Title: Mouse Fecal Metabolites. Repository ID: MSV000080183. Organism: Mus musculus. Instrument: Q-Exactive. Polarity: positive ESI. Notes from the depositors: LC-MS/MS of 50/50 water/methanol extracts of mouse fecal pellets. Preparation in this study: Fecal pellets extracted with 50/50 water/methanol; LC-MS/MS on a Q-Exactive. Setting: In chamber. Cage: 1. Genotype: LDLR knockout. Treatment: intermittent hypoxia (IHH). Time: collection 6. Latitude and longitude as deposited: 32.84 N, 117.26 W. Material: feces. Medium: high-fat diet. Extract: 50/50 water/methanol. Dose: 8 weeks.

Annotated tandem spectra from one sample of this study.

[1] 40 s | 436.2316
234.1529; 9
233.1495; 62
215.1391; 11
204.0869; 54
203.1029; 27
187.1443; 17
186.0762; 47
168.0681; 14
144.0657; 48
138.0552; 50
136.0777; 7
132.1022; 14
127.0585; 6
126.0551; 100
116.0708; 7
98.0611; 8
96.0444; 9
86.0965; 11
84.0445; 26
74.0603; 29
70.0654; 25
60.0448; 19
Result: Likely formula C18H33N3O9 ([M+H]+, ion C18H34N3O9+).
Candidates for C18H33N3O9 [M+H]+, with the chance of each: CC(=O)NC1C(OC(C)C(N)C(=O)NC(CC(C)C)C(=O)O)OC(CO)C(O)C1O (in silico): 10%; CCC(C)C(NC(=O)C(N)C(C)OC1OC(CO)C(O)C(O)C1NC(C)=O)C(=O)O (in silico): 6%; none of these: 84%
Fragment ions: 60.0448 C2H6NO+; 70.0654 C4H8N+; 74.0603 C3H8NO+; 84.0445 C4H6NO+; 86.0965 C5H12N+; 96.0444 C5H6NO+; 98.0611 C5H8NO+; 116.0708 C5H10NO2+; 126.0551 C6H8NO2+; 132.1022 C6H14NO2+; 138.0552 C7H8NO2+; 144.0657 C6H10NO3+; 168.0681 C11H8N2+•; 186.0762 C8H12NO4+; 187.1443 C9H19N2O2+; 203.1029 C8H15N2O4+; 204.0869 C8H14NO5+; 215.1391 C10H19N2O3+; 233.1495 C10H21N2O4+

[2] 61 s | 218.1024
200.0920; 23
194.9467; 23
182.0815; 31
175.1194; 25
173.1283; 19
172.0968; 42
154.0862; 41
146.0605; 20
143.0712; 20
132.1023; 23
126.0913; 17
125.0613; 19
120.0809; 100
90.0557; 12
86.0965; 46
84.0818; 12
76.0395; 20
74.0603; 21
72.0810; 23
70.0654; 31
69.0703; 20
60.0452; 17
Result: Likely formula C9H15NO5 ([M+H]+, ion C9H16NO5+).
Fragment ions: 60.0452 C2H6NO+ (loss of C7H10O4); 69.0703 C5H9+ (loss of C4H7NO5); 70.0654 C4H8N+ (loss of C5H8O5); 72.0810 C4H10N+ (loss of C5H6O5); 74.0603 C3H8NO+ (loss of C6H8O4); 76.0395 C2H6NO2+ (loss of C7H10O3); 84.0818 C5H10N+ (loss of C4H6O5); 86.0965 C5H12N+ (loss of C4H4O5); 90.0557 C3H8NO2+ (loss of C6H8O3); 120.0809 C8H10N+ (loss of CH6O5); 126.0913 C7H12NO+ (loss of C2H4O4); 132.1023 C6H14NO2+ (loss of C3H2O3); 143.0712 C7H11O3+ (loss of C2H5NO2); 146.0605 C9H8NO+ (loss of H8O4); 154.0862 C8H12NO2+ (loss of CH2O2 + H2O); 172.0968 C8H14NO3+ (loss of CH2O2); 182.0815 C9H12NO3+ (loss of 2 H2O); 200.0920 C9H14NO4+ (loss of H2O)

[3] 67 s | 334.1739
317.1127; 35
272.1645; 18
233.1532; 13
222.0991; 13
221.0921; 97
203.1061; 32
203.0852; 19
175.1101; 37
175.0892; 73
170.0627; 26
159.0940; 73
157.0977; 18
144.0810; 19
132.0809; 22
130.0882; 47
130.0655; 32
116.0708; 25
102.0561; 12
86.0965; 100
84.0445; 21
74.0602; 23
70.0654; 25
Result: Likely formula C17H23N3O4 ([M+H]+, ion C17H24N3O4+). Likely class: Carboxylic acids and derivatives.
Fragment ions: 70.0654 C4H8N+; 74.0602 C3H8NO+; 84.0445 C4H6NO+; 86.0965 C5H12N+; 102.0561 C4H8NO2+; 116.0708 C5H10NO2+; 130.0655 C9H8N+; 132.0809 C9H10N+; 144.0810 C10H10N+ (loss of C7H14N2O4); 157.0977 C7H13N2O2+ (loss of C10H11NO2); 175.1101 C10H13N3+•; 203.0852 C16H11+ (loss of CH13N3O4); 203.1061 C13H15O2+ (loss of C4H9N3O2); 221.0921 C11H13N2O3+ (loss of C6H11NO); 222.0991 C11H14N2O3+•; 233.1532 C15H21O2+ (loss of C2H3N3O2)

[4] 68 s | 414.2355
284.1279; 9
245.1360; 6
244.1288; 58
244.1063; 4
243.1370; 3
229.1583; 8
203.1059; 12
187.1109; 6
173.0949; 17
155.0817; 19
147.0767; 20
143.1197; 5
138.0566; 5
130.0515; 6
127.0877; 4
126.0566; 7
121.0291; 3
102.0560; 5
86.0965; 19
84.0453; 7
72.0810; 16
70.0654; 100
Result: Likely formula C18H31N5O6 ([M+H]+, ion C18H32N5O6+).
Candidates for C18H31N5O6 [M+H]+, with the chance of each: CC(C)CC(NC(=O)CN)C(=O)N1CCCC1C(=O)NC(CCC(N)=O)C(=O)O (in silico): 6%; CCC(C)C(NC(=O)CN)C(=O)N1CCCC1C(=O)NC(CCC(N)=O)C(=O)O (in silico): 5%; none of these: 89%
Fragment ions: 70.0654 C4H8N+; 72.0810 C4H10N+; 84.0453 C4H6NO+; 86.0965 C5H12N+; 102.0560 C4H8NO2+; 127.0877 C6H11N2O+; 147.0767 C5H11N2O3+; 155.0817 C7H11N2O2+; 187.1109 C13H15O+; 203.1059 C13H15O2+; 244.1288 C10H18N3O4+ (loss of C8H14N2O2)

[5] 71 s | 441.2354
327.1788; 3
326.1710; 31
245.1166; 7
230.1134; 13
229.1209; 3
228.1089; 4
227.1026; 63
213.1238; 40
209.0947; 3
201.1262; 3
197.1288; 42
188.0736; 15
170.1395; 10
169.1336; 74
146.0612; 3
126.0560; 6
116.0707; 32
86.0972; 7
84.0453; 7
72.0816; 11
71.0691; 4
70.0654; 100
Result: Likely formula C20H32N4O7 ([M+H]+, ion C20H33N4O7+).
Candidates for C20H32N4O7 [M+H]+, with the chance of each: CC(C)C(NC(=O)C1CCCN1)C(=O)NC(CCC(=O)O)C(=O)N1CCCC1C(=O)O (in silico): 11%; none of these: 89%
Fragment ions: 70.0654 C4H8N+; 72.0816 C4H10N+; 84.0453 C4H6NO+; 86.0972 C5H12N+; 116.0707 C5H10NO2+; 126.0560 C6H8NO2+; 169.1336 C9H17N2O+; 197.1288 C10H17N2O2+; 213.1238 C10H17N2O3+; 227.1026 C10H15N2O4+; 230.1134 C9H16N3O4+; 245.1166 C15H17O3+ (loss of C5H16N4O4); 326.1710 C15H24N3O5+ (loss of C5H9NO2)

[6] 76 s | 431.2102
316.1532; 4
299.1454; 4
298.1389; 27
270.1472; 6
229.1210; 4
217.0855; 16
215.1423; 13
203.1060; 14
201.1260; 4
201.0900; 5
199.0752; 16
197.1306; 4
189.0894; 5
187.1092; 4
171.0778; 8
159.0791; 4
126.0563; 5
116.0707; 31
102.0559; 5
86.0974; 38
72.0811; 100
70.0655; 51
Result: Likely formula C18H30N4O8 ([M+H]+, ion C18H31N4O8+).
Fragment ions: 70.0655 C4H8N+; 72.0811 C4H10N+; 86.0974 C5H12N+; 102.0559 C4H8NO2+; 116.0707 C5H10NO2+; 199.0752 C13H11O2+; 203.1060 C13H15O2+; 215.1423 C15H19O+; 217.0855 C13H13O3+; 298.1389 C13H20N3O5+ (loss of C5H11NO3); 299.1454 C10H23N2O8+ (loss of C8H8N2)

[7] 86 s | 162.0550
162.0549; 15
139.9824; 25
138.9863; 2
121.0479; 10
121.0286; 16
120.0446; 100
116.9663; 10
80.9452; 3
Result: Composition C9H8NO2+; not identified further. May be an in-source fragment.
Fragment ions: 120.0446 C7H6NO+ (loss of C2H2O); 121.0286 C7H5O2+ (loss of C2H3N); 162.0549 precursor

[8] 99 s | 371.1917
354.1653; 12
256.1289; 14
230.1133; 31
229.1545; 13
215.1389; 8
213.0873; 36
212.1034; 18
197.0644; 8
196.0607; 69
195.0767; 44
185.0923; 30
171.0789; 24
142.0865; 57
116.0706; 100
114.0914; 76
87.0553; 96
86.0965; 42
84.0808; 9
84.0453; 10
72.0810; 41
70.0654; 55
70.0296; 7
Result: Likely formula C16H26N4O6 ([M+H]+, ion C16H27N4O6+).
Candidates for C16H26N4O6 [M+H]+, with the chance of each: CC(=O)NC(C(=O)NC(CC(N)=O)C(=O)N1CCCC1C(=O)O)C(C)C (in silico): 10%; none of these: 90%
Fragment ions: 70.0296 C3H4NO+; 70.0654 C4H8N+; 72.0810 C4H10N+; 84.0453 C4H6NO+; 84.0808 C5H10N+; 86.0965 C5H12N+; 87.0553 C3H7N2O+; 114.0914 C6H12NO+; 116.0706 C5H10NO2+; 142.0865 C7H12NO2+; 171.0789 C10H9N3+•; 185.0923 C8H13N2O3+ (loss of C8H14N2O3); 195.0767 C9H11N2O3+ (loss of C7H16N2O3); 196.0607 C9H10NO4+ (loss of C7H17N3O2); 212.1034 C9H14N3O3+ (loss of C7H13NO3); 213.0873 C9H13N2O4+ (loss of C7H14N2O2); 215.1389 C10H19N2O3+ (loss of C6H8N2O3); 229.1545 C11H21N2O3+ (loss of C5H6N2O3); 230.1133 C9H16N3O4+ (loss of C7H11NO2); 256.1289 C11H18N3O4+ (loss of C5H9NO2); 354.1653 C16H24N3O6+ (loss of NH3)

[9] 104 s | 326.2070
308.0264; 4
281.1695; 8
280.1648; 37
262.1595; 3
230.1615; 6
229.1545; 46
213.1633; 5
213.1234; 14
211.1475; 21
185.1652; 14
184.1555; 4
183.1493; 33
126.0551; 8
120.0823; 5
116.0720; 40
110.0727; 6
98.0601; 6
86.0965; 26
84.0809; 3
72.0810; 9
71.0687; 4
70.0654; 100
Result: Likely formula C16H27N3O4 ([M+H]+, ion C16H28N3O4+).
Candidates for C16H27N3O4 [M+H]+, with the chance of each: Pro-Leu-Pro, CC(C)CC(NC(=O)C1CCCN1)C(=O)N1CCCC1C(=O)O: 21%; Pro-Ile-Pro, CCC(C)C(NC(=O)C1CCCN1)C(=O)N1CCCC1C(=O)O: 18%; none of these: 61%
Fragment ions: 70.0654 C4H8N+; 72.0810 C4H10N+; 86.0965 C5H12N+; 98.0601 C5H8NO+; 126.0551 C6H8NO2+; 183.1493 C10H19N2O+ (loss of C6H9NO3); 185.1652 C10H21N2O+ (loss of C6H7NO3); 213.1234 C10H17N2O3+ (loss of C6H11NO); 229.1545 C11H21N2O3+ (loss of C5H7NO); 280.1648 C14H22N3O3+ (loss of C2H6O)

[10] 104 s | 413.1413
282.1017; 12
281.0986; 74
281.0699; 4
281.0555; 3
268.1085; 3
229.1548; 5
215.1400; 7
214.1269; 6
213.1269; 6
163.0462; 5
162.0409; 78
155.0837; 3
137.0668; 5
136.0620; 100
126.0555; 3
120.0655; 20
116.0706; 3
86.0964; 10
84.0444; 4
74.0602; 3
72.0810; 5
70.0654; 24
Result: C15H20N6O8, [M+H]+: N6-Threonylcarbamoyladenosine or an isomer (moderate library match). CC(O)C(NC(=O)Nc1ncnc2c1ncn2C1OC(CO)C(O)C1O)C(=O)O.
Fragment ions: 74.0602 C3H8NO+; 120.0655 C4H10NO3+; 136.0620 C5H6N5+; 162.0409 C6H4N5O+

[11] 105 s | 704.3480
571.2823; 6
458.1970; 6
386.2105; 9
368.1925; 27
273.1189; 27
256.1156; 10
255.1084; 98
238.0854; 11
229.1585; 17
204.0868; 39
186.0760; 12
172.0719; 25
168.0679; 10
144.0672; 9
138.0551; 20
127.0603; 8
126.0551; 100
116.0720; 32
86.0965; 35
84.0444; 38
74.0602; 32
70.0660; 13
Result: Likely formula C29H49N7O13 ([M+H]+, ion C29H50N7O13+).
Fragment ions: 70.0660 C4H8N+; 74.0602 C3H8NO+; 84.0444 C4H6NO+; 86.0965 C5H12N+; 126.0551 C6H8NO2+; 138.0551 C7H8NO2+; 172.0719 C6H10N3O3+; 186.0760 C8H12NO4+; 229.1585 C16H21O+; 238.0854 C15H12NO2+

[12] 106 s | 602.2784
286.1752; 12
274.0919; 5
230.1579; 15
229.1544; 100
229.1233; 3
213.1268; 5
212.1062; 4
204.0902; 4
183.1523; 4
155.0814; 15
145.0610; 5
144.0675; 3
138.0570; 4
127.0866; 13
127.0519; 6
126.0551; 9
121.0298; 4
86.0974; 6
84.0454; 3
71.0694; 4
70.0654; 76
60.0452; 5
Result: Likely formula C24H39N7O11 ([M+H]+, ion C24H40N7O11+).
Fragment ions: 60.0452 C2H6NO+; 70.0654 C4H8N+; 86.0974 C5H12N+; 126.0551 C6H8NO2+; 127.0866 C6H11N2O+; 145.0610 C5H9N2O3+; 155.0814 C7H11N2O2+; 213.1268 C15H17O+; 229.1544 C11H21N2O3+; 286.1752 C13H24N3O4+

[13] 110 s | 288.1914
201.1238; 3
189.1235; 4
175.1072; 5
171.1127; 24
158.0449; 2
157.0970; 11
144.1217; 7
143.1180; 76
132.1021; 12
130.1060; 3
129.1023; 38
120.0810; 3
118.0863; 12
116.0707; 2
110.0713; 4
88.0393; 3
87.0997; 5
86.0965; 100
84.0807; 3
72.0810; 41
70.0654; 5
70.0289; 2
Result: Level 3: related to the [M+H]+ ion of Gly-Ile, CCC(C)C(NC(=O)CN)C(=O)O, with +C5H9NO (+99.0684 Da). Likely C13H25N3O4, observed as [M+H]+. Reads as a valine-size residue added. Treat the relationship as a lead only.
Fragment ions: 70.0654 C4H8N+; 72.0810 C4H10N+; 84.0807 C5H10N+; 86.0965 C5H12N+; 88.0393 C3H6NO2+; 110.0713 C5H8N3+ (loss of C8H18O4); 116.0707 C5H10NO2+ (loss of C8H16N2O2); 118.0863 C5H12NO2+ (loss of C8H14N2O2); 120.0810 C8H10N+ (loss of C5H16N2O4); 129.1023 C6H13N2O+ (loss of C7H13NO3); 132.1021 C6H14NO2+ (loss of C7H12N2O2); 143.1180 C7H15N2O+ (loss of C6H11NO3); 171.1127 C8H15N2O2+ (loss of C5H11NO2); 189.1235 C8H17N2O3+ (loss of C5H9NO); 201.1238 C9H17N2O3+ (loss of C4H9NO)

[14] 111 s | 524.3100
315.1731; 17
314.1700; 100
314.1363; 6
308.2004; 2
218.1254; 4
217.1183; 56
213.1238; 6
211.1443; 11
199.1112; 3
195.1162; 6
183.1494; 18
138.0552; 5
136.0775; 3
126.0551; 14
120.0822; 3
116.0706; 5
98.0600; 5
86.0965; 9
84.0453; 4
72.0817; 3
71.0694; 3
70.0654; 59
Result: Likely formula C25H41N5O7 ([M+H]+, ion C25H42N5O7+).
Candidates for C25H41N5O7 [M+H]+, with the chance of each: CCC(C)C(NC(=O)C1CCCN1)C(=O)N1CCCC1C(=O)N1CCCC1C(=O)NC(C(=O)O)C(C)O (in silico): 16%; CC(C)CC(NC(=O)C1CCCN1)C(=O)N1CCCC1C(=O)N1CCCC1C(=O)NC(C(=O)O)C(C)O (in silico): 8%; none of these: 76%
Fragment ions: 70.0654 C4H8N+; 86.0965 C5H12N+; 98.0600 C5H8NO+; 116.0706 C5H10NO2+; 126.0551 C6H8NO2+; 138.0552 C7H8NO2+; 183.1494 C10H19N2O+; 195.1162 C15H15+; 211.1443 C11H19N2O2+; 213.1238 C10H17N2O3+; 217.1183 C9H17N2O4+; 218.1254 C7H16N5O3+; 314.1700 C14H24N3O5+

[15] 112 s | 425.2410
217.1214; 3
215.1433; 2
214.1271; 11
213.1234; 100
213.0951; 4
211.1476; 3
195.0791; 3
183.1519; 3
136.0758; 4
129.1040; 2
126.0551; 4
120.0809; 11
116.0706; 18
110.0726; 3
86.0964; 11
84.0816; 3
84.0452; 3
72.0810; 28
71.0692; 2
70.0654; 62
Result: Composition C20H33N4O6+; not identified further.
Fragment ions: 70.0654 C4H8N+; 72.0810 C4H10N+; 86.0964 C5H12N+; 116.0706 C5H10NO2+; 120.0809 C8H10N+; 213.1234 C10H17N2O3+

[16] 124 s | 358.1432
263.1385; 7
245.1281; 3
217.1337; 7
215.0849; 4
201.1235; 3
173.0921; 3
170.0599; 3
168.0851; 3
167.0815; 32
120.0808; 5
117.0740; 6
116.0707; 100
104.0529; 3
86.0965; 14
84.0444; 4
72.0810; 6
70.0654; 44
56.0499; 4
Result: Likely formula C15H23N3O5S ([M+H]+, ion C15H24N3O5S+).
Candidates, with the chance of each: CSCCC(NC(=O)C1CCC(=O)N1)C(=O)N1CCCC1C(=O)O as [M+H]+ (in silico): 20%; Glu-Met-Pro, CSCCC(NC(=O)C(N)CCC(=O)O)C(=O)N1CCCC1C(=O)O as [M+H-H2O]+: 5%; none of these: 75%
Fragment ions: 70.0654 C4H8N+; 72.0810 C4H10N+; 86.0965 C5H12N+; 116.0707 C5H10NO2+; 120.0808 C8H10N+; 167.0815 C8H11N2O2+ (loss of C7H13NO3S); 215.0849 C9H15N2O2S+ (loss of C6H9NO3); 217.1337 C13H17N2O+ (loss of C2H7NO4S); 263.1385 C14H19N2O3+ (loss of CH5NO2S)

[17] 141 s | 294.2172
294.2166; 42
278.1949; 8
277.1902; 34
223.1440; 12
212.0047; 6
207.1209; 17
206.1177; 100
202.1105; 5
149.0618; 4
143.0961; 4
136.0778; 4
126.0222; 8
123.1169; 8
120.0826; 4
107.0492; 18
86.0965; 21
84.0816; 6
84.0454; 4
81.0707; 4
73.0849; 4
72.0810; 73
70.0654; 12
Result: Composition C16H28N3O2+; not identified further.
Fragment ions: 70.0654 C4H8N+; 72.0810 C4H10N+; 81.0707 C6H9+; 84.0816 C5H10N+; 86.0965 C5H12N+; 107.0492 C7H7O+ (loss of C9H21N3O); 123.1169 C9H15+ (loss of C7H13N3O2); 206.1177 C12H16NO2+ (loss of C4H12N2); 223.1440 C12H19N2O2+ (loss of C4H9N); 277.1902 C16H25N2O2+ (loss of NH3); 294.2166 precursor

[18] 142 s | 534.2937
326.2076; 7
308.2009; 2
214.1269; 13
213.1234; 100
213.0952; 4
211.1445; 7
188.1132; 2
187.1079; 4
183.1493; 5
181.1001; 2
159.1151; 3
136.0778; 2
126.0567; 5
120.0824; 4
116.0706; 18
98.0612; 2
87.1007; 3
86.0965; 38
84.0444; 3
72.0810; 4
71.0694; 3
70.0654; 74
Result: Likely formula C26H39N5O7 ([M+H]+, ion C26H40N5O7+).
Fragment ions: 70.0654 C4H8N+; 86.0965 C5H12N+; 116.0706 C5H10NO2+; 183.1493 C10H19N2O+; 211.1445 C11H19N2O2+; 213.1234 C10H17N2O3+; 326.2076 C16H28N3O4+

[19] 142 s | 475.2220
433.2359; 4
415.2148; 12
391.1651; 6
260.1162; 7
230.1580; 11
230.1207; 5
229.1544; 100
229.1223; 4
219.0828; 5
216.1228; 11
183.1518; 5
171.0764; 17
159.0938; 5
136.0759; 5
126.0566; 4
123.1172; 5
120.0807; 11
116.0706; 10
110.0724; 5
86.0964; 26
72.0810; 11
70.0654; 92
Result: Likely formula C20H34N4O7S ([M+H]+, ion C20H35N4O7S+).
Candidates for C20H34N4O7S [M+H]+, with the chance of each: CCC(C)C(NC(=O)C1CCCN1C(=O)C(CCSC)NC(=O)C(N)CC(=O)O)C(=O)O (in silico): 8%; CSCCC(NC(=O)C(N)CC(=O)O)C(=O)N1CCCC1C(=O)NC(CC(C)C)C(=O)O (in silico): 4%; none of these: 88%
Fragment ions: 70.0654 C4H8N+; 72.0810 C4H10N+; 86.0964 C5H12N+; 116.0706 C5H10NO2+; 120.0807 C8H10N+; 123.1172 C9H15+; 136.0759 C8H10NO+; 171.0764 C7H11N2O3+; 216.1228 C10H18NO4+; 219.0828 C13H15OS+; 229.1223 C15H17O2+; 229.1544 C11H21N2O3+; 230.1207 C11H20NO2S+; 391.1651 C15H27N4O6S+ (loss of C5H8O); 415.2148 C19H33N3O5S+•

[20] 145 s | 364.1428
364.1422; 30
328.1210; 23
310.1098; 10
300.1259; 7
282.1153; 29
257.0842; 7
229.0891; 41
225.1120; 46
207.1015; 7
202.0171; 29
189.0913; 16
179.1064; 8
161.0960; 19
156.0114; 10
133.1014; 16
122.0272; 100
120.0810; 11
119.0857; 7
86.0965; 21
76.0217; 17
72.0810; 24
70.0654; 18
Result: Likely formula C15H25NO7S ([M+H]+, ion C15H26NO7S+).
Fragment ions: 70.0654 C4H8N+; 72.0810 C4H10N+; 76.0217 C2H6NS+; 86.0965 C5H12N+; 119.0857 C9H11+; 120.0810 C8H10N+; 122.0272 C3H8NO2S+; 133.1014 C10H13+; 156.0114 C6H6NO2S+; 161.0960 C11H13O+; 179.1064 C11H15O2+ (loss of C4H11NO5S); 189.0913 C12H13O2+ (loss of C3H13NO5S); 202.0171 C7H8NO4S+ (loss of C8H18O3); 207.1015 C12H15O3+ (loss of C3H11NO4S); 225.1120 C12H17O4+ (loss of C3H9NO3S); 229.0891 C11H17O3S+ (loss of C4H9NO4); 257.0842 C12H17O4S+ (loss of C3H9NO3); 282.1153 C14H20NO3S+ (loss of CH6O4); 300.1259 C14H22NO4S+ (loss of CH2O2 + H2O); 310.1098 C15H20NO4S+ (loss of 3 H2O); 328.1210 C15H22NO5S+ (loss of 2 H2O); 364.1422 precursor

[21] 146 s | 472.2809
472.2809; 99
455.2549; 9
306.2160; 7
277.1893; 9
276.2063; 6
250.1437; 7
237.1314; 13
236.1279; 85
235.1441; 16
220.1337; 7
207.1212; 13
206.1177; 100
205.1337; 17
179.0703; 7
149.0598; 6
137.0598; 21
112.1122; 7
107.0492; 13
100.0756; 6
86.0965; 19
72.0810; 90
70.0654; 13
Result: Likely formula C26H37N3O5 ([M+H]+, ion C26H38N3O5+). Likely class: Phenols.
Candidates for C26H37N3O5 [M+H]+, with the chance of each: COc1cc(CCC(=O)NCCCN(CCCCN)C(=O)CCc2ccc(O)cc2)ccc1O (in silico): 12%; COc1cc(CCC(=O)N(CCCCN)CCCNC(=O)CCc2ccc(O)cc2)ccc1O (in silico): 5%; none of these: 83%
Fragment ions: 70.0654 C4H8N+; 72.0810 C4H10N+; 86.0965 C5H12N+; 100.0756 C5H10NO+; 107.0492 C7H7O+; 112.1122 C7H14N+; 137.0598 C8H9O2+; 149.0598 C9H9O2+; 179.0703 C10H11O3+; 205.1337 C12H17N2O+; 206.1177 C12H16NO2+; 220.1337 C13H18NO2+; 235.1441 C13H19N2O2+; 236.1279 C13H18NO3+; 250.1437 C14H20NO3+; 276.2063 C16H26N3O+ (loss of C10H12O4); 306.2160 C17H28N3O2+ (loss of C9H10O3); 455.2549 C26H35N2O5+ (loss of NH3); 472.2809 precursor

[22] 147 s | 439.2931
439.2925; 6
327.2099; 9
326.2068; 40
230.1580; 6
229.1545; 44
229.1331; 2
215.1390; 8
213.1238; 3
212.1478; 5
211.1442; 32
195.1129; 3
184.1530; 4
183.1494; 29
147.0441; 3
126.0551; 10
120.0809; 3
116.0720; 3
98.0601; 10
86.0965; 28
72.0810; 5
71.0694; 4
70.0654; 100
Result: Likely formula C22H38N4O5 ([M+H]+, ion C22H39N4O5+).
Candidates for C22H38N4O5 [M+H]+, with the chance of each: CC(C)CC(N)C(=O)N1CCCC1C(=O)N1CCCC1C(=O)NC(CC(C)C)C(=O)O: 4%; CCC(C)C(NC(=O)C1CCCN1C(=O)C1CCCN1C(=O)C(N)CC(C)C)C(=O)O (in silico): 4%; CCC(C)C(N)C(=O)N1CCCC1C(=O)N1CCCC1C(=O)NC(C(=O)O)C(C)CC (in silico): 3%; CCC(C)C(N)C(=O)N1CCCC1C(=O)N1CCCC1C(=O)NC(CC(C)C)C(=O)O (in silico): 3%; none of these: 86%
Fragment ions: 70.0654 C4H8N+; 72.0810 C4H10N+; 86.0965 C5H12N+; 98.0601 C5H8NO+; 126.0551 C6H8NO2+; 183.1494 C10H19N2O+; 211.1442 C11H19N2O2+; 215.1390 C10H19N2O3+; 229.1545 C11H21N2O3+; 326.2068 C16H28N3O4+ (loss of C6H11NO); 439.2925 precursor

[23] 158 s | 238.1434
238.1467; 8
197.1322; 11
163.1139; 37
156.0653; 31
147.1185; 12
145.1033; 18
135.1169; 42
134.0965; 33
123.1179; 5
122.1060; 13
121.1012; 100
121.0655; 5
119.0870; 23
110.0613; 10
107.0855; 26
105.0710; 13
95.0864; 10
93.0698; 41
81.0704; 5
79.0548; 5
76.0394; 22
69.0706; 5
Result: Composition C13H20NO3+; not identified further.
Fragment ions: 69.0706 C5H9+ (loss of C8H11NO3); 76.0394 C2H6NO2+ (loss of C11H14O); 79.0548 C6H7+ (loss of C7H13NO3); 81.0704 C6H9+ (loss of C7H11NO3); 93.0698 C7H9+ (loss of C6H11NO3); 95.0864 C7H11+ (loss of C6H9NO3); 105.0710 C8H9+ (loss of C5H11NO3); 107.0855 C8H11+ (loss of C5H9NO3); 121.0655 C8H9O+ (loss of C5H11NO2); 121.1012 C9H13+ (loss of C4H7NO3); 123.1179 C9H15+ (loss of C4H5NO3); 134.0965 C9H12N+ (loss of C4H8O3); 135.1169 C10H15+ (loss of C3H5NO3); 156.0653 C7H10NO3+ (loss of C6H10); 238.1467 precursor

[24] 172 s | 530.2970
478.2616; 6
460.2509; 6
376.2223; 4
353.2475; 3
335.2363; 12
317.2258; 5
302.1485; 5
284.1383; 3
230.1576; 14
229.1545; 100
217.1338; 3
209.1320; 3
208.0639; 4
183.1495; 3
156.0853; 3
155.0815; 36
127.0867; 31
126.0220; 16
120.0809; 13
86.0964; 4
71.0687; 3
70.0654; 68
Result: Likely formula C27H39N5O6 ([M+H]+, ion C27H40N5O6+).
Candidates for C27H39N5O6 [M+H]+, with the chance of each: CCC(C)C(NC(=O)C1CCCN1C(=O)C(Cc1ccccc1)NC(=O)C1CCCN1C(=O)CN)C(=O)O: 49%; CC(C)CC(NC(=O)C1CCCN1C(=O)C(Cc1ccccc1)NC(=O)C1CCCN1C(=O)CN)C(=O)O: 21%; none of these: 30%
Fragment ions: 70.0654 C4H8N+; 86.0964 C5H12N+; 120.0809 C8H10N+; 127.0867 C6H11N2O+; 155.0815 C7H11N2O2+; 229.1545 C11H21N2O3+; 302.1485 C16H20N3O3+; 317.2258 C24H29+; 335.2363 C24H31O+ (loss of C3H9N5O5)

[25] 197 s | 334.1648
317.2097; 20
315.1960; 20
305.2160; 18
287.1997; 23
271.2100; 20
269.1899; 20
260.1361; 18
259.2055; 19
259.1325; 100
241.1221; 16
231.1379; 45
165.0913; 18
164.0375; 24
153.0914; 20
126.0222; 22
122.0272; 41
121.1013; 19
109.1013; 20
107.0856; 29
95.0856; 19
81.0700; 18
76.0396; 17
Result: Composition C18H24NO5+; not identified further.
Fragment ions: 76.0396 C2H6NO2+; 81.0700 C6H9+; 95.0856 C7H11+; 107.0856 C8H11+; 109.1013 C8H13+; 121.1013 C9H13+; 153.0914 C9H13O2+ (loss of C9H11NO3); 165.0913 C10H13O2+ (loss of C8H11NO3); 231.1379 C15H19O2+ (loss of C3H5NO3); 241.1221 C16H17O2+ (loss of C2H7NO3); 259.1325 C16H19O3+ (loss of C2H5NO2)
